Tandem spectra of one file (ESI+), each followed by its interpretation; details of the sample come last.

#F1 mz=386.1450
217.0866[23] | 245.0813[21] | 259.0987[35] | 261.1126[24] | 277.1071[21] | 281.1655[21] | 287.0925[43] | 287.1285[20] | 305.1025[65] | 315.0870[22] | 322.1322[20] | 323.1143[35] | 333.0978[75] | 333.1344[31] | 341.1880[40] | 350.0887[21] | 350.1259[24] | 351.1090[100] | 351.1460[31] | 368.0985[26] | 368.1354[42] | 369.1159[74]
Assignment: The ion is C17H24NO9+. Retention 187 s.
Peaks: 368.1354 = C17H22NO8+ (H2O lost) | 351.1090 = C17H19O8+ (H2O + NH3 lost) | 333.0978 = C17H17O7+ (2 H2O + NH3 lost) | 315.0870 = C17H15O6+ (H9NO3 lost) | 305.1025 = C16H17O6+ (CH7NO3 lost) | 287.0925 = C16H15O5+ (CH9NO4 lost) | 277.1071 = C15H17O5+ | 261.1126 = C15H17O4+ | 245.0813 = C14H13O4+ | 217.0866 = C13H13O3+

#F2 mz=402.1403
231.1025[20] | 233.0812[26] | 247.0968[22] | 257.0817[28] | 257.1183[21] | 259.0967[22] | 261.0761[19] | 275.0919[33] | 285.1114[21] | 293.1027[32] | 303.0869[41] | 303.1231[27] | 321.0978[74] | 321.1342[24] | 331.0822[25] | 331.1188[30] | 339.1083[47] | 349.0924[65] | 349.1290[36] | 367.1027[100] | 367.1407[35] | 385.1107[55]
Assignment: C17H24NO10+; most likely C17H20O10 as [M+NH4]+. No structure assigned. Retention 178 s.
Peaks: 367.1027 = C17H19O9+ (H2O + NH3 lost) | 349.0924 = C17H17O8+ (2 H2O + NH3 lost) | 339.1083 = C16H19O8+ (CH5NO2 lost) | 331.0822 = C17H15O7+ (H9NO3 lost) | 321.0978 = C16H17O7+ (CH7NO3 lost) | 303.0869 = C16H15O6+ (CH9NO4 lost) | 293.1027 = C15H17O6+ | 275.0919 = C15H15O5+ | 261.0761 = C14H13O5+ | 259.0967 = C15H15O4+ | 257.1183 = C16H17O3+ | 257.0817 = C15H13O4+ | 247.0968 = C14H15O4+ | 233.0812 = C13H13O4+ | 231.1025 = C14H15O3+

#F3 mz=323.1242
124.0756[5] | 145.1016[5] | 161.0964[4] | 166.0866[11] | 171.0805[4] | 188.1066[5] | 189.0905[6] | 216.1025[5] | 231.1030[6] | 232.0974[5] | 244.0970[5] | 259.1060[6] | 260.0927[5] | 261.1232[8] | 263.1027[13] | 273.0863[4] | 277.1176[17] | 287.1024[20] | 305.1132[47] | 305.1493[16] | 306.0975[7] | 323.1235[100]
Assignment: The ion is C15H19N2O6+. Retention 180 s.
Peaks: 323.1235 = C15H19N2O6+ (precursor) | 306.0975 = C15H16NO6+ (NH3 lost) | 305.1132 = C15H17N2O5+ (H2O lost) | 287.1024 = C15H15N2O4+ (2 H2O lost) | 263.1027 = C13H15N2O4+ (C2H4O2 lost) | 261.1232 = C14H17N2O3+ (CH2O3 lost) | 260.0927 = C14H14NO4+ (CH5NO2 lost) | 259.1060 = C11H17NO6+• | 244.0970 = C14H14NO3+ (CH5NO3 lost) | 232.0974 = C13H14NO3+ (C2H5NO3 lost) | 216.1025 = C13H14NO2+ | 189.0905 = C12H13O2+ | 188.1066 = C12H14NO+ | 171.0805 = C12H11O+ | 166.0866 = C9H12NO2+ | 161.0964 = C11H13O+ | 145.1016 = C11H13+ | 124.0756 = C7H10NO+

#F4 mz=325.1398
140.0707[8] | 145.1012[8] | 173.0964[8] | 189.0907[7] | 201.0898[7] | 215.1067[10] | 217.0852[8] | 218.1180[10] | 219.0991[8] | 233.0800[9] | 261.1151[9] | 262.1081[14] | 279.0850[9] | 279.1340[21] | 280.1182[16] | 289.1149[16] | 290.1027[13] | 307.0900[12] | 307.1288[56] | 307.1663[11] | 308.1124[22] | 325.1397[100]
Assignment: The ion is C15H21N2O6+. Retention 179 s.
Peaks: 325.1397 = C15H21N2O6+ (precursor) | 308.1124 = C15H18NO6+ (NH3 lost) | 307.1288 = C15H19N2O5+ (H2O lost) | 290.1027 = C15H16NO5+ (H2O + NH3 lost) | 280.1182 = C14H18NO5+ (CH3NO lost) | 279.1340 = C14H19N2O4+ (CH2O2 lost) | 262.1081 = C14H16NO4+ (CH5NO2 lost) | 218.1180 = C13H16NO2+ | 217.0852 = C13H13O3+ | 215.1067 = C14H15O2+ | 189.0907 = C12H13O2+ | 173.0964 = C12H13O+ | 145.1012 = C11H13+ | 140.0707 = C7H10NO2+

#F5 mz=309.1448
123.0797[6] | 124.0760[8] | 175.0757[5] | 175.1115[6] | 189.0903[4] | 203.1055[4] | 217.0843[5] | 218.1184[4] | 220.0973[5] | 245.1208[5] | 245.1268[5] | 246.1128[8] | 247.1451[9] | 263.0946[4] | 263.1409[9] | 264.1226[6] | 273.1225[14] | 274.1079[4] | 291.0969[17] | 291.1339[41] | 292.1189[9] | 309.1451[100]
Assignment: The ion is C15H21N2O5+. Retention 195 s.
Peaks: 309.1451 = C15H21N2O5+ (precursor) | 292.1189 = C15H18NO5+ (NH3 lost) | 291.1339 = C15H19N2O4+ (H2O lost) | 274.1079 = C15H16NO4+ (H2O + NH3 lost) | 264.1226 = C14H18NO4+ (CH3NO lost) | 247.1451 = C14H19N2O2+ (CH2O3 lost) | 246.1128 = C14H16NO3+ (CH5NO2 lost) | 220.0973 = C12H14NO3+ (C3H7NO2 lost) | 218.1184 = C13H16NO2+ (C2H5NO3 lost) | 189.0903 = C12H13O2+ | 175.1115 = C12H15O+ | 175.0757 = C11H11O2+ | 124.0760 = C7H10NO+ | 123.0797 = C8H11O+

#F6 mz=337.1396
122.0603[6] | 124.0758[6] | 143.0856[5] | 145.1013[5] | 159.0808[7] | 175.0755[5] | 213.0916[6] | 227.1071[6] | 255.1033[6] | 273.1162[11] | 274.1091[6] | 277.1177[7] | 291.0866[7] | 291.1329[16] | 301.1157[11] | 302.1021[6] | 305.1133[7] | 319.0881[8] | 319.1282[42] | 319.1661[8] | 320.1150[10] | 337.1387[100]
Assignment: The ion is C16H21N2O6+. Retention 194 s.
Peaks: 337.1387 = C16H21N2O6+ (precursor) | 319.1282 = C16H19N2O5+ (H2O lost) | 305.1133 = C15H17N2O5+ (CH4O lost) | 302.1021 = C16H16NO5+ (H2O + NH3 lost) | 291.0866 = C15H15O6+ (CH6N2 lost) | 277.1177 = C14H17N2O4+ (C2H4O2 lost) | 227.1071 = C15H15O2+ | 213.0916 = C14H13O2+ | 175.0755 = C11H11O2+ | 159.0808 = C11H11O+ | 145.1013 = C11H13+ | 143.0856 = C11H11+ | 124.0758 = C7H10NO+ | 122.0603 = C7H8NO+

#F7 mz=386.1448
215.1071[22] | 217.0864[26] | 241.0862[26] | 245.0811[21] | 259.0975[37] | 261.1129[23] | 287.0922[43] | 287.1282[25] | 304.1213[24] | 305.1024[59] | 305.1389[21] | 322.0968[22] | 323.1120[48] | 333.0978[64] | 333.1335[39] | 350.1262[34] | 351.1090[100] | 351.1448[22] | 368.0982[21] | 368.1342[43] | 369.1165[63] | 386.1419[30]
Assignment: The ion is C17H24NO9+. Retention 194 s.
Peaks: 386.1419 = C17H24NO9+ (precursor) | 368.1342 = C17H22NO8+ (H2O lost) | 351.1090 = C17H19O8+ (H2O + NH3 lost) | 333.0978 = C17H17O7+ (2 H2O + NH3 lost) | 323.1120 = C16H19O7+ (CH5NO2 lost) | 305.1024 = C16H17O6+ (CH7NO3 lost) | 287.0922 = C16H15O5+ (CH9NO4 lost) | 261.1129 = C15H17O4+ | 259.0975 = C15H15O4+ | 245.0811 = C14H13O4+ | 241.0862 = C15H13O3+ | 217.0864 = C13H13O3+ | 215.1071 = C14H15O2+

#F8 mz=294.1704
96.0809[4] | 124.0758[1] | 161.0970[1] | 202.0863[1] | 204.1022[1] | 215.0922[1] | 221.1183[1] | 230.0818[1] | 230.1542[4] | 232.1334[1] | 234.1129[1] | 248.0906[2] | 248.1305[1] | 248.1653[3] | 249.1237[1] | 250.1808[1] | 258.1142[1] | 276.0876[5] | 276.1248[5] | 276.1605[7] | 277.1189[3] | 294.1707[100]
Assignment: The ion is C16H24NO4+. Retention 182 s.
Peaks: 294.1707 = C16H24NO4+ (precursor) | 276.1605 = C16H22NO3+ (H2O lost) | 250.1808 = C15H24NO2+ (CO2 lost) | 248.1653 = C15H22NO2+ (CH2O2 lost) | 234.1129 = C13H16NO3+ (C3H8O lost) | 232.1334 = C14H18NO2+ (C2H6O2 lost) | 230.1542 = C15H20NO+ (CH2O2 + H2O lost) | 221.1183 = C13H17O3+ (C3H7NO lost) | 204.1022 = C12H14NO2+ (C4H10O2 lost) | 161.0970 = C11H13O+ | 124.0758 = C7H10NO+ | 96.0809 = C6H10N+

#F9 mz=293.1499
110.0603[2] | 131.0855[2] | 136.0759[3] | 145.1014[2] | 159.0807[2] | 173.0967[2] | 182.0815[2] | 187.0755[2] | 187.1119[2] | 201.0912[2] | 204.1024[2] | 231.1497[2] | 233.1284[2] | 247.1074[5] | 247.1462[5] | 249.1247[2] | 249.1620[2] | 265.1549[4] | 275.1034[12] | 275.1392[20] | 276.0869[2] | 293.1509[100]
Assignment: The ion is C15H21N2O4+. Retention 183 s.
Peaks: 293.1509 = C15H21N2O4+ (precursor) | 275.1392 = C15H19N2O3+ (H2O lost) | 265.1549 = C14H21N2O3+ (CO lost) | 247.1074 = C13H15N2O3+ (C2H6O lost) | 233.1284 = C13H17N2O2+ (C2H4O2 lost) | 231.1497 = C14H19N2O+ (CH2O3 lost) | 204.1024 = C12H14NO2+ (C3H7NO2 lost) | 201.0912 = C13H13O2+ (C2H8N2O2 lost) | 187.1119 = C13H15O+ | 187.0755 = C12H11O2+ | 182.0815 = C9H12NO3+ | 173.0967 = C12H13O+ | 159.0807 = C11H11O+ | 145.1014 = C11H13+ | 136.0759 = C8H10NO+ | 131.0855 = C10H11+ | 110.0603 = C6H8NO+

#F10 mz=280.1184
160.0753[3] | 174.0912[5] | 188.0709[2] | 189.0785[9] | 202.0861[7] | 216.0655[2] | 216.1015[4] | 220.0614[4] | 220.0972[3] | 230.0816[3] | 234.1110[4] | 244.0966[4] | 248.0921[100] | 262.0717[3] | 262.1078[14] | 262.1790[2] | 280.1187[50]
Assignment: Ion formula probably C14H18NO5+. Retention 195 s.
Peaks: 280.1187 = C14H18NO5+ (precursor) | 262.1078 = C14H16NO4+ (H2O lost) | 248.0921 = C13H14NO4+ (CH4O lost) | 216.1015 = C13H14NO2+ (CH2O2 + H2O lost) | 202.0861 = C12H12NO2+ (C2H6O3 lost) | 174.0912 = C11H12NO+

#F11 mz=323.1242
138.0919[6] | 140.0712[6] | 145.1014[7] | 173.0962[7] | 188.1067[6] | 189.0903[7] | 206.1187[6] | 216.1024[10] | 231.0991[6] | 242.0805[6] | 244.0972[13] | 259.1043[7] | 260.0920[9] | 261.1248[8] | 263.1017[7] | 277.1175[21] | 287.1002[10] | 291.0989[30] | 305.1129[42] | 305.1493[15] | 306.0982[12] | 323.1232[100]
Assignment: The ion is C15H19N2O6+. Retention 186 s.
Peaks: 323.1232 = C15H19N2O6+ (precursor) | 306.0982 = C15H16NO6+ (NH3 lost) | 305.1129 = C15H17N2O5+ (H2O lost) | 291.0989 = C14H15N2O5+ (CH4O lost) | 260.0920 = C14H14NO4+ (CH5NO2 lost) | 244.0972 = C14H14NO3+ (CH5NO3 lost) | 242.0805 = C14H12NO3+ (CH7NO3 lost) | 216.1024 = C13H14NO2+ | 206.1187 = C12H16NO2+ | 189.0903 = C12H13O2+ | 188.1067 = C12H14NO+ | 173.0962 = C12H13O+ | 145.1014 = C11H13+ | 140.0712 = C7H10NO2+ | 138.0919 = C8H12NO+

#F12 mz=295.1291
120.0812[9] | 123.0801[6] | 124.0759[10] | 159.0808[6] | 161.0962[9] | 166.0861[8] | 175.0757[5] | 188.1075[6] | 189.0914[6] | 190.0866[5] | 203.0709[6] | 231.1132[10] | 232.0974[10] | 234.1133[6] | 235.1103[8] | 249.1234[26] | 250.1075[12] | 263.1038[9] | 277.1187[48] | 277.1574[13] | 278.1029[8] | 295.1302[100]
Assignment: The ion is C14H19N2O5+. Retention 182 s.
Peaks: 295.1302 = C14H19N2O5+ (precursor) | 278.1029 = C14H16NO5+ (NH3 lost) | 277.1187 = C14H17N2O4+ (H2O lost) | 263.1038 = C13H15N2O4+ (CH4O lost) | 250.1075 = C13H16NO4+ (CH3NO lost) | 249.1234 = C13H17N2O3+ (CH2O2 lost) | 234.1133 = C13H16NO3+ (CH3NO2 lost) | 232.0974 = C13H14NO3+ (CH5NO2 lost) | 231.1132 = C13H15N2O2+ (CH2O2 + H2O lost) | 203.0709 = C12H11O3+ (C2H8N2O2 lost) | 190.0866 = C11H12NO2+ | 189.0914 = C12H13O2+ | 188.1075 = C12H14NO+ | 175.0757 = C11H11O2+ | 166.0861 = C9H12NO2+ | 161.0962 = C11H13O+ | 159.0808 = C11H11O+ | 124.0759 = C7H10NO+ | 123.0801 = C8H11O+ | 120.0812 = C8H10N+

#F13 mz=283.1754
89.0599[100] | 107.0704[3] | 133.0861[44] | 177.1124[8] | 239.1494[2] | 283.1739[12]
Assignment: Level 2: Hexaethylene glycol | C12H26O7 | [M+H]+ | OCCOCCOCCOCCOCCOCCO. Compound class: Organic oxygen compounds / Organooxygen compounds. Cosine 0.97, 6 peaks. Retention 186 s.
Peaks: 283.1739 = C12H27O7+ (precursor) | 239.1494 = C10H23O6+ (C2H4O lost) | 177.1124 = C8H17O4+ (piece *CCOCCOCCOCCO) | 133.0861 = C6H13O3+ (piece *CCOCCOCCO) | 89.0599 = C4H9O2+ (piece *CCOCCO)

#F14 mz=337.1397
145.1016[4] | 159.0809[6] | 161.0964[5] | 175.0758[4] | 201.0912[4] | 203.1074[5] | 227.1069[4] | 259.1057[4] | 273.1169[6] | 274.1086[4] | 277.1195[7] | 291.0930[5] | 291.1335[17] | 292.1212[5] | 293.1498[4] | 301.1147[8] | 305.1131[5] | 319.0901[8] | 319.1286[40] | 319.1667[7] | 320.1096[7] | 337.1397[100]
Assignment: Ion formula probably C16H21N2O6+. Retention 180 s.
Peaks: 337.1397 = C16H21N2O6+ (precursor) | 319.1286 = C16H19N2O5+ (H2O lost) | 305.1131 = C15H17N2O5+ (CH4O lost) | 293.1498 = C15H21N2O4+ (CO2 lost) | 291.1335 = C15H19N2O4+ (CH2O2 lost) | 277.1195 = C14H17N2O4+ (C2H4O2 lost) | 274.1086 = C15H16NO4+ (CH5NO2 lost) | 227.1069 = C15H15O2+ | 203.1074 = C13H15O2+ | 201.0912 = C13H13O2+ | 175.0758 = C11H11O2+ | 161.0964 = C11H13O+ | 159.0809 = C11H11O+ | 145.1016 = C11H13+

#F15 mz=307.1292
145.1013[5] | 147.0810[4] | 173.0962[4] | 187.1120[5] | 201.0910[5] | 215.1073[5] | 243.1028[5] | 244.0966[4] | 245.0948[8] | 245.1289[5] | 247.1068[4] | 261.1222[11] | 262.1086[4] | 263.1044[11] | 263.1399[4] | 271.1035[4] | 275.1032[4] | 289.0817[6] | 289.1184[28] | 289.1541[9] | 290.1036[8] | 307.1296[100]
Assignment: The ion is C15H19N2O5+. Retention 181 s.
Peaks: 307.1296 = C15H19N2O5+ (precursor) | 290.1036 = C15H16NO5+ (NH3 lost) | 289.1184 = C15H17N2O4+ (H2O lost) | 275.1032 = C14H15N2O4+ (CH4O lost) | 263.1399 = C14H19N2O3+ (CO2 lost) | 262.1086 = C14H16NO4+ (CH3NO lost) | 245.1289 = C14H17N2O2+ (CH2O3 lost) | 244.0966 = C14H14NO3+ (CH5NO2 lost) | 215.1073 = C14H15O2+ (CH4N2O3 lost) | 201.0910 = C13H13O2+ | 187.1120 = C13H15O+ | 173.0962 = C12H13O+ | 147.0810 = C10H11O+ | 145.1013 = C11H13+

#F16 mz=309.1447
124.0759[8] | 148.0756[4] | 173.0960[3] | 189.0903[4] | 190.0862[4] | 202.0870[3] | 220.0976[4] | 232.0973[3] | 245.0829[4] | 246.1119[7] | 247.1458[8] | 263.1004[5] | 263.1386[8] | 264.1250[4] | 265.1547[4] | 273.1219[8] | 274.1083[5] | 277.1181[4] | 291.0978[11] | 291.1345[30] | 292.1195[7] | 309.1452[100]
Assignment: The ion is C15H21N2O5+. Retention 182 s.
Peaks: 309.1452 = C15H21N2O5+ (precursor) | 291.1345 = C15H19N2O4+ (H2O lost) | 277.1181 = C14H17N2O4+ (CH4O lost) | 274.1083 = C15H16NO4+ (H2O + NH3 lost) | 265.1547 = C14H21N2O3+ (CO2 lost) | 263.1386 = C14H19N2O3+ (CH2O2 lost) | 246.1119 = C14H16NO3+ (CH5NO2 lost) | 232.0973 = C13H14NO3+ (C2H7NO2 lost) | 220.0976 = C12H14NO3+ (C3H7NO2 lost) | 202.0870 = C12H12NO2+ | 190.0862 = C11H12NO2+ | 189.0903 = C12H13O2+ | 173.0960 = C12H13O+ | 148.0756 = C9H10NO+ | 124.0759 = C7H10NO+

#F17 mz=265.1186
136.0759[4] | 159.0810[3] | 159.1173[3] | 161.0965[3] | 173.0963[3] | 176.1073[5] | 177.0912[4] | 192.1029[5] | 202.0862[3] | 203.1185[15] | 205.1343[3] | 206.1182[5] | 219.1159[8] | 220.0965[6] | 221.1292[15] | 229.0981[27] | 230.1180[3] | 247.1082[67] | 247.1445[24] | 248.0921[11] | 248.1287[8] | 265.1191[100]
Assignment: The ion is C13H17N2O4+. Retention 184 s.
Peaks: 265.1191 = C13H17N2O4+ (precursor) | 248.0921 = C13H14NO4+ (NH3 lost) | 247.1082 = C13H15N2O3+ (H2O lost) | 229.0981 = C13H13N2O2+ (2 H2O lost) | 221.1292 = C12H17N2O2+ (CO2 lost) | 220.0965 = C12H14NO3+ (CH3NO lost) | 206.1182 = C12H16NO2+ (CHNO2 lost) | 203.1185 = C12H15N2O+ (CH2O3 lost) | 202.0862 = C12H12NO2+ (CH5NO2 lost) | 192.1029 = C11H14NO2+ (C2H3NO2 lost) | 177.0912 = C11H13O2+ (C2H4N2O2 lost) | 176.1073 = C11H14NO+ (C2H3NO3 lost) | 173.0963 = C12H13O+ (CH4N2O3 lost) | 161.0965 = C11H13O+ | 159.1173 = C12H15+ | 159.0810 = C11H11O+ | 136.0759 = C8H10NO+

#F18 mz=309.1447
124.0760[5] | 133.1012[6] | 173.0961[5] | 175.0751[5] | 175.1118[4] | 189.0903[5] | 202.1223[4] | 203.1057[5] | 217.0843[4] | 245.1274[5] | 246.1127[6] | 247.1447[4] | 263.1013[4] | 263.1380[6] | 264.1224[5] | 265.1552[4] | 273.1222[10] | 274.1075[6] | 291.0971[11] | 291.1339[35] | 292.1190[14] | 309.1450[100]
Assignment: The ion is C15H21N2O5+. Retention 188 s.
Peaks: 309.1450 = C15H21N2O5+ (precursor) | 292.1190 = C15H18NO5+ (NH3 lost) | 291.1339 = C15H19N2O4+ (H2O lost) | 274.1075 = C15H16NO4+ (H2O + NH3 lost) | 265.1552 = C14H21N2O3+ (CO2 lost) | 264.1224 = C14H18NO4+ (CH3NO lost) | 247.1447 = C14H19N2O2+ (CH2O3 lost) | 246.1127 = C14H16NO3+ (CH5NO2 lost) | 202.1223 = C13H16NO+ | 189.0903 = C12H13O2+ | 175.1118 = C12H15O+ | 175.0751 = C11H11O2+ | 173.0961 = C12H13O+ | 133.1012 = C10H13+ | 124.0760 = C7H10NO+

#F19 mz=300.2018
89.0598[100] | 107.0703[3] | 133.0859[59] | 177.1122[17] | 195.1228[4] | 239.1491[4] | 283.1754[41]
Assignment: [M+NH4]+ of C12H26O7: Hexaethylene glycol, OCCOCCOCCOCCOCCOCCO. Class: Organooxygen compounds. Retention 188 s.
Possible structures for C12H26O7 [M+NH4]+ (probability): Hexaethylene glycol, OCCOCCOCCOCCOCCOCCO: 0.95 | none of these: 0.05
Peaks: 283.1754 = C12H27O7+ (NH3 lost) | 133.0859 = C6H13O3+ (piece *CCOCCOCCO) | 89.0598 = C4H9O2+ (piece *CCOCCO)

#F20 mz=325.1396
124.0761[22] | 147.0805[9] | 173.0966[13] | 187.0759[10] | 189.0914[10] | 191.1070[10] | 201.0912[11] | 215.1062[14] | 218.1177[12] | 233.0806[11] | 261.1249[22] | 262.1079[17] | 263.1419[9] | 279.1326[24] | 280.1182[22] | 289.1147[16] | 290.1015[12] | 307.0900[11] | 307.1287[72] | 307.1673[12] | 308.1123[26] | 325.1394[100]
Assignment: The ion is C15H21N2O6+. Retention 192 s.
Peaks: 325.1394 = C15H21N2O6+ (precursor) | 308.1123 = C15H18NO6+ (NH3 lost) | 307.1287 = C15H19N2O5+ (H2O lost) | 280.1182 = C14H18NO5+ (CH3NO lost) | 262.1079 = C14H16NO4+ (CH5NO2 lost) | 233.0806 = C13H13O4+ (C2H8N2O2 lost) | 218.1177 = C13H16NO2+ | 215.1062 = C14H15O2+ | 201.0912 = C13H13O2+ | 191.1070 = C12H15O2+ | 189.0914 = C12H13O2+ | 187.0759 = C12H11O2+ | 173.0966 = C12H13O+ | 147.0805 = C10H11O+ | 124.0761 = C7H10NO+

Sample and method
Source given for the study: environmental samples
Instrument: Q Exactive
Preparation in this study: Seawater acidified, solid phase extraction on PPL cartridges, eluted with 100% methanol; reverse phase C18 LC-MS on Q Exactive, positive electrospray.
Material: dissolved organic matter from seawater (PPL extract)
Extract: solid phase extraction (PPL), methanol
Method: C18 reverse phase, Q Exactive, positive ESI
Study: Lab ETNP 2017 and 2018
Repository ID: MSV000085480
